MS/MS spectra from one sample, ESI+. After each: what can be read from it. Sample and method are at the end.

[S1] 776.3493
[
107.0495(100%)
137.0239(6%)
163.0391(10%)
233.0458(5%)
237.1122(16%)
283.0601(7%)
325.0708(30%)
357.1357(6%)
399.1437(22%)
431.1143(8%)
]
No confident match or formula. Elutes at 6.6 min.

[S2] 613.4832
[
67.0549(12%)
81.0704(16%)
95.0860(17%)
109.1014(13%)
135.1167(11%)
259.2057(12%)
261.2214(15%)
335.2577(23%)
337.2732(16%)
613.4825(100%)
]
Composition C39H65O5+; not identified further. Elutes at 6.5 min.
Peaks:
- 613.4825: C39H65O5+ (precursor)
- 337.2732: C21H37O3+
- 335.2577: C21H35O3+
- 261.2214: C18H29O+
- 259.2057: C18H27O+
- 135.1167: C10H15+
- 109.1014: C8H13+
- 95.0860: C7H11+
- 81.0704: C6H9+
- 67.0549: C5H7+

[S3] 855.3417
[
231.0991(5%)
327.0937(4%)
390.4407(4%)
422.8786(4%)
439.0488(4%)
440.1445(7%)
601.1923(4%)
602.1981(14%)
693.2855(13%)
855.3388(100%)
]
Unassigned. Elutes at 6.6 min.

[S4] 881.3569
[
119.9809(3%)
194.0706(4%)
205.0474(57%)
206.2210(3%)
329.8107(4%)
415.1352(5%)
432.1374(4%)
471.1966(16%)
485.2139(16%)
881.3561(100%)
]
Not annotated. Elutes at 6.6 min.

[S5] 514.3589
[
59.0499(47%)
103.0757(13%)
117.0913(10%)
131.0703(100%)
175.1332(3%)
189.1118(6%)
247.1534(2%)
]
C24H52NO10+; most likely C24H48O10 as [M+NH4]+. No structure assigned. Elutes at 6.8 min.
Candidates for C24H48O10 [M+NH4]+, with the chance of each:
- CC(O)COC(C)COC(C)COC(C)COC(C)COC(C)COC(C)COC(C)C(=O)O (in silico) (0.16)
- CC(O)COC(C)COC(C)COC(C)C(=O)OC(C)COC(C)COC(C)COC(C)CO (0.08)
- CC(O)COC(C)COC(C)COC(C)COC(C)COC(C)COC(C)COCCC(=O)O (0.04)
- other (0.72)
Peaks:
- 189.1118: C9H17O4+
- 131.0703: C6H11O3+
- 117.0913: C6H13O2+
- 103.0757: C5H11O2+
- 59.0499: C3H7O+

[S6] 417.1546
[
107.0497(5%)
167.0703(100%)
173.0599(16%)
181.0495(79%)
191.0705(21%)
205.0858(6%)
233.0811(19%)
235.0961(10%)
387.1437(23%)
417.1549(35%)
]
Composition C22H25O8+; not identified further. Class: Furanoid lignans. Elutes at 6.7 min.
Peaks:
- 417.1549: C22H25O8+ (precursor)
- 387.1437: C21H23O7+ (CH2O lost)
- 235.0961: C13H15O4+
- 233.0811: C13H13O4+
- 205.0858: C12H13O3+
- 191.0705: C11H11O3+
- 181.0495: C9H9O4+
- 173.0599: C11H9O2+
- 167.0703: C9H11O3+
- 107.0497: C7H7O+

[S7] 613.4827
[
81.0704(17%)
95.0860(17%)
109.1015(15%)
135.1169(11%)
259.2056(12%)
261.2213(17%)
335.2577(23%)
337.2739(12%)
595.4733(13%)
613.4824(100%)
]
Composition C39H65O5+; not identified further. Elutes at 6.8 min.
Peaks:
- 613.4824: C39H65O5+ (precursor)
- 595.4733: C39H63O4+ (H2O lost)
- 337.2739: C21H37O3+
- 335.2577: C21H35O3+
- 261.2213: C18H29O+
- 259.2056: C18H27O+
- 135.1169: C10H15+
- 109.1015: C8H13+
- 95.0860: C7H11+
- 81.0704: C6H9+

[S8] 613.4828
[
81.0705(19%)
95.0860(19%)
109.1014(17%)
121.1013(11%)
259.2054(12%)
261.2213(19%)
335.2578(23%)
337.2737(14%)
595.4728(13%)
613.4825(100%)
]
Composition C39H65O5+; not identified further. Class: Glycerolipids. Elutes at 6.8 min.
Peaks:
- 613.4825: C39H65O5+ (precursor)
- 595.4728: C39H63O4+ (H2O lost)
- 337.2737: C21H37O3+
- 335.2578: C21H35O3+
- 261.2213: C18H29O+
- 259.2054: C18H27O+
- 121.1013: C9H13+
- 109.1014: C8H13+
- 95.0860: C7H11+
- 81.0705: C6H9+

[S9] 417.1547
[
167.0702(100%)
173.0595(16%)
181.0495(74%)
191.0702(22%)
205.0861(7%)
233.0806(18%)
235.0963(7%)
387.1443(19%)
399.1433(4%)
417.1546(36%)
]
Composition C22H25O8+; not identified further. Class: Furanoid lignans. Elutes at 6.5 min.
Peaks:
- 417.1546: C22H25O8+ (precursor)
- 387.1443: C21H23O7+ (CH2O lost)
- 235.0963: C13H15O4+
- 233.0806: C13H13O4+
- 205.0861: C12H13O3+
- 191.0702: C11H11O3+
- 181.0495: C9H9O4+
- 173.0595: C11H9O2+
- 167.0702: C9H11O3+

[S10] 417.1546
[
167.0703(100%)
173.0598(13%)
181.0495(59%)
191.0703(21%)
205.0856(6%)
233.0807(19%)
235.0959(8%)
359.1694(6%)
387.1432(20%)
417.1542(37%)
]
Composition C22H25O8+; not identified further. Elutes at 6.4 min.
Peaks:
- 417.1542: C22H25O8+ (precursor)
- 387.1432: C21H23O7+ (CH2O lost)
- 235.0959: C13H15O4+
- 233.0807: C13H13O4+
- 205.0856: C12H13O3+
- 191.0703: C11H11O3+
- 181.0495: C9H9O4+
- 173.0598: C11H9O2+
- 167.0703: C9H11O3+

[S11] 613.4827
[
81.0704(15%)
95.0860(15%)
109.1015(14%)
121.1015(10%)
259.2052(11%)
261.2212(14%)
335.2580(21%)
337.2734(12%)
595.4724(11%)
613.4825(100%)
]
Composition C39H65O5+; not identified further. Elutes at 6.7 min.
Peaks:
- 613.4825: C39H65O5+ (precursor)
- 595.4724: C39H63O4+ (H2O lost)
- 337.2734: C21H37O3+
- 335.2580: C21H35O3+
- 261.2212: C18H29O+
- 259.2052: C18H27O+
- 121.1015: C9H13+
- 109.1015: C8H13+
- 95.0860: C7H11+
- 81.0704: C6H9+

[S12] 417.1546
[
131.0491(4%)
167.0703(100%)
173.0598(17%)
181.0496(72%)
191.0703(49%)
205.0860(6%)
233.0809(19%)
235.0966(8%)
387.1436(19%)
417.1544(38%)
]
Composition C22H25O8+; not identified further. Class: Furanoid lignans. Elutes at 6.6 min.
Peaks:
- 417.1544: C22H25O8+ (precursor)
- 387.1436: C21H23O7+ (CH2O lost)
- 235.0966: C13H15O4+
- 233.0809: C13H13O4+
- 205.0860: C12H13O3+
- 191.0703: C11H11O3+
- 181.0496: C9H9O4+
- 173.0598: C11H9O2+
- 167.0703: C9H11O3+

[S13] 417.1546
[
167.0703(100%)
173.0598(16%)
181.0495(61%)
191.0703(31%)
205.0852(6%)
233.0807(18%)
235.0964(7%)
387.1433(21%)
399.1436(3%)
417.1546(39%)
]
Composition C22H25O8+; not identified further. Elutes at 6.5 min.
Peaks:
- 417.1546: C22H25O8+ (precursor)
- 387.1433: C21H23O7+ (CH2O lost)
- 235.0964: C13H15O4+
- 233.0807: C13H13O4+
- 205.0852: C12H13O3+
- 191.0703: C11H11O3+
- 181.0495: C9H9O4+
- 173.0598: C11H9O2+
- 167.0703: C9H11O3+

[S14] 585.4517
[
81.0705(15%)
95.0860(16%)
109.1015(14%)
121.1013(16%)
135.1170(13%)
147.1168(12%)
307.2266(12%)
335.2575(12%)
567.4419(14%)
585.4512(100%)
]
Composition C37H61O5+; not identified further. Elutes at 6.8 min.
Peaks:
- 585.4512: C37H61O5+ (precursor)
- 567.4419: C37H59O4+ (H2O lost)
- 335.2575: C21H35O3+
- 307.2266: C19H31O3+
- 147.1168: C11H15+
- 135.1170: C10H15+
- 121.1013: C9H13+
- 109.1015: C8H13+
- 95.0860: C7H11+
- 81.0705: C6H9+

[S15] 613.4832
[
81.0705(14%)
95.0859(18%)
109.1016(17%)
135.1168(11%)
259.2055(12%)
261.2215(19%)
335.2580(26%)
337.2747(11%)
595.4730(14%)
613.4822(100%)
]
Composition C39H65O5+; not identified further. Class: Glycerolipids. Elutes at 6.6 min.
Peaks:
- 613.4822: C39H65O5+ (precursor)
- 595.4730: C39H63O4+ (H2O lost)
- 337.2747: C21H37O3+
- 335.2580: C21H35O3+
- 261.2215: C18H29O+
- 259.2055: C18H27O+
- 135.1168: C10H15+
- 109.1016: C8H13+
- 95.0859: C7H11+
- 81.0705: C6H9+

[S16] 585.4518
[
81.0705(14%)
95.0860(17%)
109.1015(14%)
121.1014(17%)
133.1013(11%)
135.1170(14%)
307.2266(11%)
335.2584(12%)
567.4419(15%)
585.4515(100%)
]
Composition C37H61O5+; not identified further. Elutes at 6.7 min.
Peaks:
- 585.4515: C37H61O5+ (precursor)
- 567.4419: C37H59O4+ (H2O lost)
- 335.2584: C21H35O3+
- 307.2266: C19H31O3+
- 135.1170: C10H15+
- 133.1013: C10H13+
- 121.1014: C9H13+
- 109.1015: C8H13+
- 95.0860: C7H11+
- 81.0705: C6H9+

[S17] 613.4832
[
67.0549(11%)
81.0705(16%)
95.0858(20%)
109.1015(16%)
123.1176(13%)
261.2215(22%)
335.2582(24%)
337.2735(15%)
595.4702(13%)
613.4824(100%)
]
Composition C39H65O5+; not identified further. Elutes at 6.5 min.
Peaks:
- 613.4824: C39H65O5+ (precursor)
- 595.4702: C39H63O4+ (H2O lost)
- 337.2735: C21H37O3+
- 335.2582: C21H35O3+
- 261.2215: C18H29O+
- 123.1176: C9H15+
- 109.1015: C8H13+
- 95.0858: C7H11+
- 81.0705: C6H9+
- 67.0549: C5H7+

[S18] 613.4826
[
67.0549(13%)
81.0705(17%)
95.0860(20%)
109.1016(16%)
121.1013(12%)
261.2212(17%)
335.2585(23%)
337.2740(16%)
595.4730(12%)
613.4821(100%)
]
Composition C39H65O5+; not identified further. Elutes at 6.7 min.
Peaks:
- 613.4821: C39H65O5+ (precursor)
- 595.4730: C39H63O4+ (H2O lost)
- 337.2740: C21H37O3+
- 335.2585: C21H35O3+
- 261.2212: C18H29O+
- 121.1013: C9H13+
- 109.1016: C8H13+
- 95.0860: C7H11+
- 81.0705: C6H9+
- 67.0549: C5H7+

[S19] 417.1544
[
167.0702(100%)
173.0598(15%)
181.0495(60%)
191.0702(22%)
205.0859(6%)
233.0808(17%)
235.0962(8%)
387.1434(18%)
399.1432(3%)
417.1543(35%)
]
Composition C22H25O8+; not identified further. Class: Furanoid lignans. Elutes at 6.6 min.
Peaks:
- 417.1543: C22H25O8+ (precursor)
- 387.1434: C21H23O7+ (CH2O lost)
- 235.0962: C13H15O4+
- 233.0808: C13H13O4+
- 205.0859: C12H13O3+
- 191.0702: C11H11O3+
- 181.0495: C9H9O4+
- 173.0598: C11H9O2+
- 167.0702: C9H11O3+

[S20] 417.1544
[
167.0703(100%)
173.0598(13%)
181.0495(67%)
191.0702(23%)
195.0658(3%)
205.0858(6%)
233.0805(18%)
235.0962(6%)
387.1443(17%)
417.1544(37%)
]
Composition C22H25O8+; not identified further. Elutes at 6.7 min.
Peaks:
- 417.1544: C22H25O8+ (precursor)
- 387.1443: C21H23O7+ (CH2O lost)
- 235.0962: C13H15O4+
- 233.0805: C13H13O4+
- 205.0858: C12H13O3+
- 191.0702: C11H11O3+
- 181.0495: C9H9O4+
- 173.0598: C11H9O2+
- 167.0703: C9H11O3+

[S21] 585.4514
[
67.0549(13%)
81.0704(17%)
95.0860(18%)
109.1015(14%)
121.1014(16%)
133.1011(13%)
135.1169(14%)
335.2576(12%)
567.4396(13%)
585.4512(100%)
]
Composition C37H61O5+; not identified further. Elutes at 6.8 min.
Peaks:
- 585.4512: C37H61O5+ (precursor)
- 567.4396: C37H59O4+ (H2O lost)
- 335.2576: C21H35O3+
- 135.1169: C10H15+
- 133.1011: C10H13+
- 121.1014: C9H13+
- 109.1015: C8H13+
- 95.0860: C7H11+
- 81.0704: C6H9+
- 67.0549: C5H7+

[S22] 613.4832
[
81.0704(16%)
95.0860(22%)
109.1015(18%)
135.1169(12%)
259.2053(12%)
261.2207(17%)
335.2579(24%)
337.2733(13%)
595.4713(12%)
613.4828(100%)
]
Composition C39H65O5+; not identified further. Elutes at 6.5 min.
Peaks:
- 613.4828: C39H65O5+ (precursor)
- 595.4713: C39H63O4+ (H2O lost)
- 337.2733: C21H37O3+
- 335.2579: C21H35O3+
- 261.2207: C18H29O+
- 259.2053: C18H27O+
- 135.1169: C10H15+
- 109.1015: C8H13+
- 95.0860: C7H11+
- 81.0704: C6H9+

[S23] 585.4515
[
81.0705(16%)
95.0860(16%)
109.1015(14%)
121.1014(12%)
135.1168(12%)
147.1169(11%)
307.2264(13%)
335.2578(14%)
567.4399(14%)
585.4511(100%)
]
Composition C37H61O5+; not identified further. Elutes at 6.7 min.
Peaks:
- 585.4511: C37H61O5+ (precursor)
- 567.4399: C37H59O4+ (H2O lost)
- 335.2578: C21H35O3+
- 307.2264: C19H31O3+
- 147.1169: C11H15+
- 135.1168: C10H15+
- 121.1014: C9H13+
- 109.1015: C8H13+
- 95.0860: C7H11+
- 81.0705: C6H9+

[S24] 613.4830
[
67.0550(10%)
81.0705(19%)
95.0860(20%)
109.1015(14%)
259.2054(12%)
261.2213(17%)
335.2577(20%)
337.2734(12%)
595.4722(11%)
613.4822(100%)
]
Composition C39H65O5+; not identified further. Elutes at 6.4 min.
Peaks:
- 613.4822: C39H65O5+ (precursor)
- 595.4722: C39H63O4+ (H2O lost)
- 337.2734: C21H37O3+
- 335.2577: C21H35O3+
- 261.2213: C18H29O+
- 259.2054: C18H27O+
- 109.1015: C8H13+
- 95.0860: C7H11+
- 81.0705: C6H9+
- 67.0550: C5H7+

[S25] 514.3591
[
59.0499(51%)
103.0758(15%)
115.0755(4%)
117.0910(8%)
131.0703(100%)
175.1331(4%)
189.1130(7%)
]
C24H52NO10+; most likely C24H48O10 as [M+NH4]+. No structure assigned. Elutes at 6.8 min.
Candidates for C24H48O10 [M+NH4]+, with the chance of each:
- CC(O)COC(C)COC(C)COC(C)COC(C)COC(C)COC(C)COC(C)C(=O)O (in silico) (0.16)
- CC(O)COC(C)COC(C)COC(C)C(=O)OC(C)COC(C)COC(C)COC(C)CO (0.08)
- CC(O)COC(C)COC(C)COC(C)COC(C)COC(C)COC(C)COCCC(=O)O (0.04)
- other (0.72)
Peaks:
- 189.1130: C9H17O4+
- 175.1331: C9H19O3+
- 131.0703: C6H11O3+
- 117.0910: C6H13O2+
- 103.0758: C5H11O2+
- 59.0499: C3H7O+

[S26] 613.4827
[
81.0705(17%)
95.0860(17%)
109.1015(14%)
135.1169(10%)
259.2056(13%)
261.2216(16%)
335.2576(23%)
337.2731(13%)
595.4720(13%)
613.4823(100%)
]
Composition C39H65O5+; not identified further. Elutes at 6.8 min.
Peaks:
- 613.4823: C39H65O5+ (precursor)
- 595.4720: C39H63O4+ (H2O lost)
- 337.2731: C21H37O3+
- 335.2576: C21H35O3+
- 261.2216: C18H29O+
- 259.2056: C18H27O+
- 135.1169: C10H15+
- 109.1015: C8H13+
- 95.0860: C7H11+
- 81.0705: C6H9+

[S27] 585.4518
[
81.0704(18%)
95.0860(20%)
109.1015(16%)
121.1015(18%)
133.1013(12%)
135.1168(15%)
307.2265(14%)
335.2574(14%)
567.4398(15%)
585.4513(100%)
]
Composition C37H61O5+; not identified further. Elutes at 6.6 min.
Peaks:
- 585.4513: C37H61O5+ (precursor)
- 567.4398: C37H59O4+ (H2O lost)
- 335.2574: C21H35O3+
- 307.2265: C19H31O3+
- 135.1168: C10H15+
- 133.1013: C10H13+
- 121.1015: C9H13+
- 109.1015: C8H13+
- 95.0860: C7H11+
- 81.0704: C6H9+

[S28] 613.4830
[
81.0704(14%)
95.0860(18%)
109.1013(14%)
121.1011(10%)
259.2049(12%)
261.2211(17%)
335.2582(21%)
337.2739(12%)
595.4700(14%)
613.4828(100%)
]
Composition C39H65O5+; not identified further. Elutes at 6.6 min.
Peaks:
- 613.4828: C39H65O5+ (precursor)
- 595.4700: C39H63O4+ (H2O lost)
- 337.2739: C21H37O3+
- 335.2582: C21H35O3+
- 261.2211: C18H29O+
- 259.2049: C18H27O+
- 121.1011: C9H13+
- 109.1013: C8H13+
- 95.0860: C7H11+
- 81.0704: C6H9+

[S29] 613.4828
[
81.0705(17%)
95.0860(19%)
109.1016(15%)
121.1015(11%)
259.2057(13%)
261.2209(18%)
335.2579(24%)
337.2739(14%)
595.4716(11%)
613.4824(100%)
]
Composition C39H65O5+; not identified further. Class: Glycerolipids. Elutes at 6.7 min.
Peaks:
- 613.4824: C39H65O5+ (precursor)
- 595.4716: C39H63O4+ (H2O lost)
- 337.2739: C21H37O3+
- 335.2579: C21H35O3+
- 261.2209: C18H29O+
- 259.2057: C18H27O+
- 121.1015: C9H13+
- 109.1016: C8H13+
- 95.0860: C7H11+
- 81.0705: C6H9+

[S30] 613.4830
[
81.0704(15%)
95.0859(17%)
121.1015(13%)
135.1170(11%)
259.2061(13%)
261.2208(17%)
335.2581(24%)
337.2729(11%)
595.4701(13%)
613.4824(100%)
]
Composition C39H65O5+; not identified further. Elutes at 6.6 min.
Peaks:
- 613.4824: C39H65O5+ (precursor)
- 595.4701: C39H63O4+ (H2O lost)
- 337.2729: C21H37O3+
- 335.2581: C21H35O3+
- 261.2208: C18H29O+
- 259.2061: C18H27O+
- 135.1170: C10H15+
- 121.1015: C9H13+
- 95.0859: C7H11+
- 81.0704: C6H9+

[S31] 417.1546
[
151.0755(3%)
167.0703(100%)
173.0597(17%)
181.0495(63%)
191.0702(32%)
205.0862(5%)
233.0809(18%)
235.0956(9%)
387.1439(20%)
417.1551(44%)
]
Composition C22H25O8+; not identified further. Elutes at 6.6 min.
Peaks:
- 417.1551: C22H25O8+ (precursor)
- 387.1439: C21H23O7+ (CH2O lost)
- 235.0956: C13H15O4+
- 233.0809: C13H13O4+
- 205.0862: C12H13O3+
- 191.0702: C11H11O3+
- 181.0495: C9H9O4+
- 173.0597: C11H9O2+
- 167.0703: C9H11O3+

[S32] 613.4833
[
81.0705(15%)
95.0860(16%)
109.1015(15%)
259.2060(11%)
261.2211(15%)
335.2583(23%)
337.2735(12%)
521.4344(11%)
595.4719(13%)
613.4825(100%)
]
Composition C39H65O5+; not identified further. Class: Glycerolipids. Elutes at 6.6 min.
Peaks:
- 613.4825: C39H65O5+ (precursor)
- 595.4719: C39H63O4+ (H2O lost)
- 521.4344: C36H57O2+ (C3H8O3 lost)
- 337.2735: C21H37O3+
- 335.2583: C21H35O3+
- 261.2211: C18H29O+
- 259.2060: C18H27O+
- 109.1015: C8H13+
- 95.0860: C7H11+
- 81.0705: C6H9+

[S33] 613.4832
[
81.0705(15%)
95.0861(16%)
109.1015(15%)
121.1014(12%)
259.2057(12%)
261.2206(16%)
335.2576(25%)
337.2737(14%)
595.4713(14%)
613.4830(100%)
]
Composition C39H65O5+; not identified further. Elutes at 6.4 min.
Peaks:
- 613.4830: C39H65O5+ (precursor)
- 595.4713: C39H63O4+ (H2O lost)
- 337.2737: C21H37O3+
- 335.2576: C21H35O3+
- 261.2206: C18H29O+
- 259.2057: C18H27O+
- 121.1014: C9H13+
- 109.1015: C8H13+
- 95.0861: C7H11+
- 81.0705: C6H9+

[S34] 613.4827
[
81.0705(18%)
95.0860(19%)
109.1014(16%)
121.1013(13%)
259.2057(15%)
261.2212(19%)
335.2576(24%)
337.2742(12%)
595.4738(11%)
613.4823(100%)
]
Composition C39H65O5+; not identified further. Class: Glycerolipids. Elutes at 6.7 min.
Peaks:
- 613.4823: C39H65O5+ (precursor)
- 595.4738: C39H63O4+ (H2O lost)
- 337.2742: C21H37O3+
- 335.2576: C21H35O3+
- 261.2212: C18H29O+
- 259.2057: C18H27O+
- 121.1013: C9H13+
- 109.1014: C8H13+
- 95.0860: C7H11+
- 81.0705: C6H9+

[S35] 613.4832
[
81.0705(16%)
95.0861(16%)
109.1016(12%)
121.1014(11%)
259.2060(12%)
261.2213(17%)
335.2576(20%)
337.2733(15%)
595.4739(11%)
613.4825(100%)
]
Composition C39H65O5+; not identified further. Elutes at 6.5 min.
Peaks:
- 613.4825: C39H65O5+ (precursor)
- 595.4739: C39H63O4+ (H2O lost)
- 337.2733: C21H37O3+
- 335.2576: C21H35O3+
- 261.2213: C18H29O+
- 259.2060: C18H27O+
- 121.1014: C9H13+
- 109.1016: C8H13+
- 95.0861: C7H11+
- 81.0705: C6H9+

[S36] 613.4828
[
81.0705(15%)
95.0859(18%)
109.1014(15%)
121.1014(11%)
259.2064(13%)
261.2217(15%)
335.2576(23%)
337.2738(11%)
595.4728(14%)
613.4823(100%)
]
Composition C39H65O5+; not identified further. Class: Glycerolipids. Elutes at 6.6 min.
Peaks:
- 613.4823: C39H65O5+ (precursor)
- 595.4728: C39H63O4+ (H2O lost)
- 337.2738: C21H37O3+
- 335.2576: C21H35O3+
- 261.2217: C18H29O+
- 259.2064: C18H27O+
- 121.1014: C9H13+
- 109.1014: C8H13+
- 95.0859: C7H11+
- 81.0705: C6H9+

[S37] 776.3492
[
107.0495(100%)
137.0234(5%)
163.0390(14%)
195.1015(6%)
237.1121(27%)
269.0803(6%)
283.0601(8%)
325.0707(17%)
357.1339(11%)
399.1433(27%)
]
Not annotated. Elutes at 6.5 min.

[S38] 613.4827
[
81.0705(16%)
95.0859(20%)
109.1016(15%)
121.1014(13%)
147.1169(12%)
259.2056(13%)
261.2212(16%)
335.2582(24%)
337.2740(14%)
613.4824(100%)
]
Composition C39H65O5+; not identified further. Elutes at 6.7 min.
Peaks:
- 613.4824: C39H65O5+ (precursor)
- 337.2740: C21H37O3+
- 335.2582: C21H35O3+
- 261.2212: C18H29O+
- 259.2056: C18H27O+
- 147.1169: C11H15+
- 121.1014: C9H13+
- 109.1016: C8H13+
- 95.0859: C7H11+
- 81.0705: C6H9+

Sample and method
Species: Nandina domestica
Mass spectrometer: Orbitrap Fusion
Setting: botanical garden, adult live plants
Material: leaf
Project: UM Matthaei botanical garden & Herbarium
Keywords: Plant peptides
